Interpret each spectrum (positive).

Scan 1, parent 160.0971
160.0969	34	C7H14NO3+ precursor
142.0863	100	C7H12NO2+ (H2O lost)
131.9742	27
124.0759	12	C7H10NO+ (2 H2O lost)
114.1278	76
114.0914	5	C6H12NO+ (CH2O2 lost)
114.0550	64	C5H8NO2+ (C2H6O lost)
113.9637	60
112.0757	5	C6H10NO+ (CH4O2 lost)
98.0601	92	C5H8NO+ (C2H6O2 lost)
96.0808	8	C6H10N+ (CH2O2 + H2O lost)
90.9477	8
86.0600	29	C4H8NO+ (C3H6O2 lost)
72.9371	17
71.0685	6
70.0651	19	C4H8N+ (C3H6O3 lost)
69.0335	10	C4H5O+ (C3H9NO2 lost)
56.9425	25
Call: Likely formula C7H13NO3 ([M+H]+, ion C7H14NO3+). tR 1.1 min.
Possible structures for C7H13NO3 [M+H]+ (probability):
- 1-(2,3-dihydroxypropyl)pyrrolidin-2-one, O=C1CCCN1CC(O)CO (in silico) (0.12)
- not listed (0.88)

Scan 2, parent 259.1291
259.1289	82	C11H19N2O5+ precursor
242.0653	10
241.1178	19	C11H17N2O4+ (H2O lost)
224.0554	8
215.1398	12	C10H19N2O3+ (CO2 lost)
213.1226	16	C10H17N2O3+ (CH2O2 lost)
206.0442	11
205.0976	11	C11H13N2O2+ (3 H2O lost)
195.1129	7	C10H15N2O2+ (CH2O2 + H2O lost)
178.0499	11	C9H8NO3+ (C2H11NO2 lost)
177.1016	8	C10H13N2O+ (CH6O4 lost)
163.0866	12	C9H11N2O+ (C2H8O4 lost)
133.0763	8	C8H9N2+
130.0863	10	C6H12NO2+
126.0913	11	C7H12NO+
84.0807	100	C5H10N+
82.0651	8	C5H8N+
70.0651	13	C4H8N+
Call: Likely formula C11H18N2O5 ([M+H]+, ion C11H19N2O5+). Likely class: Carboxylic acids and derivatives. tR 1.1 min.

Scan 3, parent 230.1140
230.1147	100	C9H16N3O4+ precursor
212.0893	8
194.0821	10
184.1091	14	C8H14N3O2+ (CH2O2 lost)
184.0436	7
159.0766	5	C6H11N2O3+ (C3H5NO lost)
138.1018	8	C7H12N3+ (C2H4O4 lost)
126.0549	7	C6H8NO2+
115.0865	6	C5H11N2O+
114.0660	6	C4H8N3O+
113.0709	7	C5H9N2O+
100.0756	11	C5H10NO+
98.0600	17	C5H8NO+
90.0551	9	C3H8NO2+
86.0600	9	C4H8NO+
81.0335	11	C5H5O+
71.0493	7	C4H7O+
70.0651	47	C4H8N+
Call: Composition C9H16N3O4+; not identified further. tR 1.1 min.

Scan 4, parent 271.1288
253.1206	27
235.1074	12	C12H15N2O3+ (2 H2O lost)
229.1299	35
225.1235	12	C11H17N2O3+ (CH2O2 lost)
217.0976	14	C12H13N2O2+ (3 H2O lost)
189.1017	16	C11H13N2O+ (CH6O4 lost)
175.0865	12	C10H11N2O+ (C2H8O4 lost)
166.0977	79
158.0816	13	C7H12NO3+
147.0916	11	C9H11N2+
138.1026	12
127.0392	11	C6H7O3+
122.0714	15
116.0707	26	C5H10NO2+
114.0664	29
84.0808	53	C5H10N+
71.0492	14	C4H7O+
70.0652	100	C4H8N+
Call: Composition C12H19N2O5+; not identified further. This ion alone may not settle the call. tR 1.1 min.

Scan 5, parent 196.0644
179.1182	2
178.0858	3
178.0496	8
171.0131	2
168.1020	2
168.0658	2
150.0914	3
150.0551	8
130.9819	3
126.0220	100	C2H8NO3S+ (C4H6O lost)
122.0596	3
110.0601	3
108.0114	9	C2H6NO2S+ (C4H8O2 lost)
96.0444	4
94.0652	3
87.0440	2
81.0335	5	C5H5O+
71.0492	22	C4H7O+
Call: Likely formula C6H13NO4S ([M+H]+, ion C6H14NO4S+). tR 1.1 min.
Possible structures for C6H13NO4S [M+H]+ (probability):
- 2-(butanoylamino)ethanesulfonic acid, CCCC(=O)NCCS(=O)(=O)O (in silico) (0.21)
- not listed (0.79)

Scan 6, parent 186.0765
186.0730	13
168.0656	8	C8H10NO3+ (H2O lost)
144.0656	5	C6H10NO3+ (C2H2O lost)
140.1070	4
140.0708	100	C7H10NO2+ (CH2O2 lost)
126.0551	9	C6H8NO2+ (C2H4O2 lost)
122.0602	3
114.0664	11
113.9637	5
112.0758	45	C6H10NO+ (C2H2O3 lost)
98.0601	7	C5H8NO+ (C3H4O3 lost)
94.0651	5	C6H8N+ (C2H4O4 lost)
87.0554	4
86.0600	3
84.0807	3
84.0444	6	C4H6NO+
70.0651	6	C4H8N+
68.0497	3
Call: Composition C8H12NO4+; not identified further. tR 1.1 min.

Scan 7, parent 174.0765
174.0768	33	C7H12NO4+ precursor
156.0654	15	C7H10NO3+ (H2O lost)
151.9392	4
146.0809	9	C6H12NO3+ (CO lost)
132.0658	4
128.1072	12
128.0706	100	C6H10NO2+ (CH2O2 lost)
114.0663	9
114.0551	3
110.0965	4
110.0599	3
100.0757	7	C5H10NO+ (C2H2O3 lost)
86.0598	3
84.0443	6	C4H6NO+ (C3H6O3 lost)
82.0651	35	C5H8N+ (C2H4O4 lost)
70.0653	4	C4H8N+
57.0338	8	C3H5O+
55.0545	5	C4H7+
Call: Likely formula C7H11NO4 ([M+H]+, ion C7H12NO4+). tR 1.2 min.

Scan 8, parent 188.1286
188.1281	8	C9H18NO3+ precursor
170.0811	13
152.0705	3
142.1227	100	C8H16NO+ (CH2O2 lost)
142.0863	23	C7H12NO2+ (C2H6O lost)
128.0706	10	C6H10NO2+ (C3H8O lost)
124.1122	4
124.0756	8	C7H10NO+ (C2H8O2 lost)
100.0756	9	C5H10NO+ (C4H8O2 lost)
98.0599	15	C5H8NO+ (C4H10O2 lost)
96.0807	5
86.0600	22	C4H8NO+
84.0444	10	C4H6NO+
82.0651	7
74.0600	14	C3H8NO+
70.0653	5	C4H8N+
69.0699	8	C5H9+
56.0497	3	C3H6N+
Call: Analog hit: a known compound | CCC(=O)NC(C(=O)O)C(C)C | [M+H]+ | delta +14.0157 | +CH2. 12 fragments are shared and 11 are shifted. Formula C9H17NO3, [M+H]+. Treat the relationship as a lead only. tR 1.2 min.

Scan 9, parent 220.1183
220.1146	27
202.1077	13	C9H16NO4+ (H2O lost)
202.0717	12
184.0972	9	C9H14NO3+ (2 H2O lost)
176.1183	28
174.1129	100	C8H16NO3+ (CH2O2 lost)
174.0546	9
150.0915	16
148.0972	11	C6H14NO3+ (C3H4O2 lost)
128.1071	10	C7H14NO+ (C2H4O4 lost)
114.0663	22
102.0917	21	C5H12NO+
95.0604	29
94.0651	9	C6H8N+
90.0551	19	C3H8NO2+
85.0648	78	C5H9O+
84.0808	61	C5H10N+
67.0544	15	C5H7+
Call: Likely formula C9H17NO5 ([M+H]+, ion C9H18NO5+). Likely class: Carboxylic acids and derivatives. tR 1.3 min.

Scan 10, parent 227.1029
227.1024	32	C10H15N2O4+ precursor
209.0923	41	C10H13N2O3+ (H2O lost)
181.0971	32	C9H13N2O2+ (CH2O2 lost)
164.0698	6	C9H10NO2+ (CH5NO2 lost)
163.0885	6
116.0705	16	C5H10NO2+
110.0600	11	C6H8NO+
95.0853	7	C7H11+
93.0700	11	C7H9+
84.0807	22	C5H10N+
84.0444	45	C4H6NO+
81.0696	9	C6H9+
72.0806	6	C4H10N+
70.0651	100	C4H8N+
69.0698	7	C5H9+
67.0543	10	C5H7+
57.0701	5	C4H9+
55.0545	9	C4H7+
Call: Composition C10H15N2O4+; not identified further. Likely class: Carboxylic acids and derivatives. tR 1.4 min.

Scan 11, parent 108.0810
108.0808	100	C7H10N+ precursor
106.0654	1
97.0097	1
93.0574	19	C6H7N+•
91.0543	28	C7H7+ (NH3 lost)
88.0043	1
80.0496	3	C5H6N+ (C2H4 lost)
65.0388	1
53.0388	1
Call: Likely formula C7H9N ([M+H]+, ion C7H10N+). Likely class: Benzene and substituted derivatives. tR 1.9 min.
Possible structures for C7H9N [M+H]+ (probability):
- o-Toluidine, Cc1ccccc1N (0.17)
- 4-Methylaniline, Cc1ccc(N)cc1 (0.13)
- not listed (0.70)

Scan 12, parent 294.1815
294.1811	94	C15H24N3O3+ precursor
270.8403	5
200.0692	5
138.0551	8	C7H8NO2+
130.0946	4
130.0862	31	C6H12NO2+
126.0914	19	C7H12NO+
123.0915	24	C7H11N2+
114.8980	4
110.0606	5	C6H8NO+
86.0964	9	C5H12N+
85.0649	11	C5H9O+
84.0808	100	C5H10N+
75.9853	4
74.0235	5	C2H4NO2+
70.0650	5	C4H8N+
67.0543	12	C5H7+
60.0445	6	C2H6NO+
Call: Ion formula probably C15H24N3O3+. Likely class: Carboxylic acids and derivatives. tR 2.1 min.

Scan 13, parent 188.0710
188.0706	31	C11H10NO2+ precursor
170.0818	10
160.0968	22
146.0600	100	C9H8NO+ (C2H2O lost)
144.0806	25	C10H10N+ (CO2 lost)
143.0729	13	C10H9N+•
142.1226	18
142.0861	42
142.0321	10
118.0652	59	C8H8N+ (C3H2O2 lost)
116.0706	17
114.0916	10
114.0661	8
98.0601	14
88.0216	8
86.0600	9
70.0651	67
56.0498	12	C3H6N+
Call: Composition C11H10NO2+; not identified further. tR 2.3 min.

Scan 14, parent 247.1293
247.1286	18	C10H19N2O5+ precursor
211.1105	7
201.1237	51	C9H17N2O3+ (CH2O2 lost)
201.1039	12
173.8929	6
158.0602	9	C10H8NO+ (H11NO4 lost)
132.1020	23	C6H14NO2+
118.0865	13	C5H12NO2+
112.0870	11
102.0553	13	C4H8NO2+
98.9840	13
91.0542	10	C7H7+
86.0964	100	C5H12N+
74.0237	29	C2H4NO2+
72.0808	40	C4H10N+
70.0651	35	C4H8N+
70.0288	25	C3H4NO+
60.0445	18	C2H6NO+
Call: Likely formula C10H18N2O5 ([M+H]+, ion C10H19N2O5+). Likely class: Carboxylic acids and derivatives. tR 2.6 min.
Possible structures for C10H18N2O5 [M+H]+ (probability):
- Asp-Ile, CCC(C)C(NC(=O)C(N)CC(=O)O)C(=O)O (0.09)
- beta-Aspartylleucine, CC(C)CC(NC(=O)CC(N)C(=O)O)C(=O)O (0.07)
- aspartylleucine, CC(C)CC(NC(=O)C(N)CC(=O)O)C(=O)O (0.07)
- beta-Asp-Ile, CCC(C)C(NC(=O)CC(N)C(=O)O)C(=O)O (0.07)
- Leu-Asp, CC(C)CC(N)C(=O)NC(CC(=O)O)C(=O)O (0.06)
- not listed (0.64)

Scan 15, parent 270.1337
270.1332	100	C13H20NO5+ precursor
224.1273	23	C12H18NO3+ (CH2O2 lost)
224.1066	4
183.2355	3
178.0992	3
140.0706	47	C7H10NO2+
138.0548	3	C7H8NO2+
125.0471	16	C6H7NO2+•
99.0555	5
98.0603	3	C5H8NO+
95.0492	3	C6H7O+
85.0647	20	C5H9O+
71.0490	3	C4H7O+
70.0651	11	C4H8N+
67.0542	13	C5H7+
57.0700	8	C4H9+
55.0545	3	C4H7+
50.9833	2
Call: Likely formula C13H19NO5 ([M+H]+, ion C13H20NO5+). tR 2.7 min.

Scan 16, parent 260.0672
260.0667	100	C12H10N3O4+ precursor
232.1073	7
232.0716	85	C11H10N3O3+ (CO lost)
224.0912	14
214.0609	57	C11H8N3O2+ (CH2O2 lost)
186.0672	17	C10H8N3O+ (C2H2O3 lost)
158.0716	10	C9H8N3+
158.0599	6	C10H8NO+
157.0640	25	C11H9O+
156.0554	10	C9H6N3+
141.0659	17
131.0605	12	C8H7N2+
120.0442	11	C7H6NO+
116.0708	9
109.0285	18	C6H5O2+
86.0966	8
84.0808	9
70.0651	12
Call: Likely formula C12H9N3O4 ([M+H]+, ion C12H10N3O4+). tR 3.0 min.
Possible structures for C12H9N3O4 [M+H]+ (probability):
- 6-(1,3-benzodioxol-5-ylamino)pyrazine-2-carboxylic acid, O=C(O)c1cncc(Nc2ccc3c(c2)OCO3)n1 (0.18)
- not listed (0.82)

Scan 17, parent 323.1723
305.1514	7
278.1133	100	C13H16N3O4+ (C2H7N lost)
260.1040	46	C13H14N3O3+ (C2H9NO lost)
232.1071	7	C12H14N3O2+ (C3H9NO2 lost)
201.0227	7
178.0716	8
177.1395	7	C11H17N2+
141.0662	14	C6H9N2O2+
127.0871	6	C6H11N2O+
121.0652	8	C8H9O+
116.8355	6
84.0807	57	C5H10N+
79.9206	7
72.0807	7	C4H10N+
70.0652	14	C4H8N+
67.0543	6	C5H7+
62.9018	6
60.0558	27
Call: Composition C15H23N4O4+; not identified further. tR 3.1 min.

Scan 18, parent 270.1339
270.1331	100	C13H20NO5+ precursor
224.1277	28	C12H18NO3+ (CH2O2 lost)
159.0913	5
144.1015	3	C7H14NO2+
142.0860	4	C7H12NO2+
140.0706	38	C7H10NO2+
125.0471	16	C6H7NO2+•
110.0966	3	C7H12N+
110.0715	7
86.0963	4	C5H12N+
86.0599	4	C4H8NO+
85.0648	15	C5H9O+
84.0808	10	C5H10N+
71.0494	4	C4H7O+
70.0653	15	C4H8N+
69.0699	4	C5H9+
67.0543	11	C5H7+
57.0700	4	C4H9+
Call: Likely formula C13H19NO5 ([M+H]+, ion C13H20NO5+). tR 3.1 min.

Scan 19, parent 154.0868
154.0863	100	C8H12NO2+ precursor
136.0763	6	C8H10NO+ (H2O lost)
131.9748	5
126.0915	87	C7H12NO+ (CO lost)
126.0552	6	C6H8NO2+ (C2H4 lost)
113.9635	13
108.0806	6	C7H10N+ (CH2O2 lost)
98.0966	24	C6H12N+ (C2O2 lost)
98.0601	5	C5H8NO+ (C3H4O lost)
96.0440	5	C5H6NO+ (C3H6O lost)
90.9477	4
84.0808	23	C5H10N+ (C3H2O2 lost)
83.0855	17	C6H11+ (C2HNO2 lost)
81.0700	7	C6H9+ (C2H3NO2 lost)
72.9371	14
70.0651	9	C4H8N+ (C4H4O2 lost)
55.9348	4
55.0545	33	C4H7+ (C4H5NO2 lost)
Call: Composition C8H12NO2+; not identified further. tR 3.1 min.

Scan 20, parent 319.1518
319.1518	100	C14H19N6O3+ precursor
302.1245	48	C14H16N5O3+ (NH3 lost)
277.1293	99	C13H17N4O3+ (CH2N2 lost)
260.1037	8	C13H14N3O3+ (CH5N3 lost)
259.1193	25	C13H15N4O2+ (CH4N2O lost)
233.1399	10	C12H17N4O+ (C2H2N2O2 lost)
231.0766	31	C12H11N2O3+ (C2H8N4 lost)
211.0865	8
187.0870	6	C11H11N2O+
151.0616	9	C6H7N4O+
150.0550	9	C8H8NO2+
134.0604	6	C8H8NO+
132.0444	9	C8H6NO+
113.0714	6	C5H9N2O+
111.0559	6	C5H7N2O+
86.0964	7	C5H12N+
84.0808	16	C5H10N+
56.0498	7	C3H6N+
Call: Best formula C14H18N6O3 as [M+H]+; not identified further. tR 3.2 min.

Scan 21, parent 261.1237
261.1263	19	C14H17N2O3+ precursor
243.1344	8
243.1121	8	C14H15N2O2+ (H2O lost)
215.1186	6	C13H15N2O+ (CH2O2 lost)
188.0706	100	C11H10NO2+ (C3H7NO lost)
158.0838	6
146.0600	86	C9H8NO+
144.0807	21	C10H10N+
132.1020	7
132.0809	29	C9H10N+
118.0652	36	C8H8N+
91.0542	10	C7H7+
86.0962	16	C5H12N+
84.0807	10	C5H10N+
84.0444	27	C4H6NO+
74.0600	6	C3H8NO+
72.0807	9	C4H10N+
70.0652	11	C4H8N+
Call: Composition C14H17N2O3+; not identified further. tR 3.2 min.

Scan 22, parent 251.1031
251.1030	100	C12H15N2O4+ precursor
233.0923	60	C12H13N2O3+ (H2O lost)
207.0765	37	C10H11N2O3+ (C2H4O lost)
205.0972	16	C11H13N2O2+ (CH2O2 lost)
203.0822	5	C11H11N2O2+ (CH4O2 lost)
189.0657	11	C10H9N2O2+ (C2H6O2 lost)
187.0867	11	C11H11N2O+ (CH2O2 + H2O lost)
163.0863	17	C9H11N2O+ (C3H4O3 lost)
161.0712	12	C9H9N2O+ (C3H6O3 lost)
147.0918	6	C9H11N2+
146.9785	5
133.0760	13	C8H9N2+
131.0597	5	C8H7N2+
119.0605	6	C7H7N2+
106.0648	7	C7H8N+
87.0258	6
86.0963	15
84.0807	10	C5H10N+
Call: Composition C12H15N2O4+; not identified further. tR 3.2 min.

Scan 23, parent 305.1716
305.1733	17	C13H25N2O6+ precursor
287.1600	6	C13H23N2O5+ (H2O lost)
259.1650	21	C12H23N2O4+ (CH2O2 lost)
241.1537	3
146.0812	43	C6H12NO3+
132.1020	5	C6H14NO2+
130.0867	2
128.0705	3
116.0706	5	C5H10NO2+
100.0757	100	C5H10NO+
95.0604	4	C5H7N2+
86.0965	10	C5H12N+
84.0809	12	C5H10N+
82.0652	14	C5H8N+
72.0808	5	C4H10N+
69.0698	3
58.0654	4	C3H8N+
56.0497	3
Call: Likely formula C13H24N2O6 ([M+H]+, ion C13H25N2O6+). Likely class: Carboxylic acids and derivatives. tR 3.2 min.
Possible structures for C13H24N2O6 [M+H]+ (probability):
- CCC(C)C(NC(=O)C(NC(C)C(=O)O)C(C)O)C(=O)O (in silico) (0.05)
- CCC(C)C(NC(=O)C(C)NC(C(=O)O)C(C)O)C(=O)O (in silico) (0.05)
- not listed (0.90)

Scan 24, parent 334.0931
316.1634	4
288.0864	11	C15H14NO5+ (CH2O2 lost)
260.0910	3
209.1286	4
208.0604	42	C10H10NO4+
202.0496	4	C11H8NO3+
190.0499	17	C10H8NO3+
188.0341	7	C10H6NO3+
176.0705	6	C10H10NO2+
175.0629	6
162.0550	74	C9H8NO2+
127.0390	100	C6H7O3+
114.0663	4
110.0596	3
86.0963	6
84.0808	22	C5H10N+
70.0652	9	C4H8N+
56.0498	4
Call: Formula C16H15NO7 ([M+H]+), rings plus double bonds: 10. No structure assigned. tR 3.3 min.

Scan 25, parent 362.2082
362.2076	100	C19H28N3O4+ precursor
320.1598	3	C16H22N3O4+ (C3H6 lost)
317.1872	3	C18H25N2O3+ (CH3NO lost)
316.2025	6	C18H26N3O2+ (CH2O2 lost)
156.0770	38	C6H10N3O2+
147.1170	11	C11H15+
137.0603	3	C8H9O2+
119.0857	15	C9H11+
110.0714	66	C5H8N3+
105.0698	16	C8H9+
95.0602	6	C5H7N2+
91.0543	6	C7H7+
86.0964	8	C5H12N+
85.0646	3	C5H9O+
84.0808	30	C5H10N+
72.0806	5	C4H10N+
70.0652	11	C4H8N+
70.0288	3	C3H4NO+
Call: Formula only (level 4): ion C19H28N3O4+; adduct uncertain. tR 3.3 min.

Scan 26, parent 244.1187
244.1161	28	C11H18NO5+ precursor
226.1074	39	C11H16NO4+ (H2O lost)
198.1124	5	C10H16NO3+ (CH2O2 lost)
180.1019	100	C10H14NO2+ (CH2O2 + H2O lost)
176.1030	5
152.1066	5	C9H14NO+ (C2H4O4 lost)
135.0800	5	C9H11O+
126.0219	10
117.0695	5	C9H9+
111.0441	5	C6H7O2+
107.0857	5	C8H11+
99.0439	6	C5H7O2+
91.0543	7	C7H7+
84.0810	8	C5H10N+
72.0808	11	C4H10N+
70.0652	12	C4H8N+
69.0339	4	C4H5O+
55.0545	6	C4H7+
Call: Likely formula C11H17NO5 ([M+H]+, ion C11H18NO5+). Likely class: Carboxylic acids and derivatives. tR 3.3 min.
Possible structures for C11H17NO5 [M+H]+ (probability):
- CC(C)C(NC(=O)CC=CCC(=O)O)C(=O)O (in silico) (0.15)
- CC(C(=O)O)=C(C)C(=O)NC(C(=O)O)C(C)C (0.10)
- not listed (0.75)

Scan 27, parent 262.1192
262.1185	100	C13H16N3O3+ precursor
216.1128	44	C12H14N3O+ (CH2O2 lost)
202.1063	4
189.0747	3
171.0629	6	C6H9N3O3+•
146.0601	5	C9H8NO+
145.0763	8	C9H9N2+
120.0808	35	C8H10N+
116.0702	3	C5H10NO2+
114.0914	3	C6H12NO+
114.0661	5	C4H8N3O+
107.0491	4	C7H7O+
103.0543	7	C8H7+
87.0552	5	C3H7N2O+
84.0806	4	C5H10N+
80.9987	3
79.0542	3	C6H7+
70.0652	5	C4H8N+
Call: Likely formula C13H15N3O3 ([M+H]+, ion C13H16N3O3+). Likely class: Carboxylic acids and derivatives. tR 3.3 min.

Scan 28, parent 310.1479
310.1469	100	C16H24NO3S+ precursor
264.1414	1
146.0271	79	C5H8NO2S+
105.0006	15	C3H5O2S+
100.0216	52	C4H6NS+
86.9899	8	C3H3OS+
84.0807	1
58.9952	7	C2H3S+
Call: C16H24NO3S+ fits the precursor and fragments; [M+H]+ of C16H23NO3S. Structure not assigned. tR 3.4 min.

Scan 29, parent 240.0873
240.0863	100	C11H14NO5+ precursor
233.2209	3
194.0810	94	C10H12NO3+ (CH2O2 lost)
176.0705	5	C10H10NO2+ (CH2O2 + H2O lost)
152.0699	3
148.0766	3
136.0758	3
127.0386	15	C6H7O3+
124.0756	6	C7H10NO+
114.0551	5	C5H8NO2+
108.0439	4
99.9486	3
94.0654	3
89.0594	5	C4H9O2+
72.0806	2
70.0653	8	C4H8N+
69.0699	3
60.0256	2
Call: Likely formula C11H13NO5 ([M+H]+, ion C11H14NO5+). Likely class: Carboxylic acids and derivatives. tR 3.5 min.
Possible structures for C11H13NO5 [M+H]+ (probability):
- O=C(O)C1CCCN1Cc1cc(=O)c(O)co1 (0.45)
- O=C1CCOC(=O)C1=CN1CCCC1C(=O)O (in silico) (0.04)
- not listed (0.51)

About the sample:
Source: Mus musculus
Mass spectrometer: Q Exactive
Study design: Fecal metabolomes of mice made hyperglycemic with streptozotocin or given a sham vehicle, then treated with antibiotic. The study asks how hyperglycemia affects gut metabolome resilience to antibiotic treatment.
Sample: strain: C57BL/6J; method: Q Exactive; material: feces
Study: Hyperglycemic Gut Antibiotic Resilience
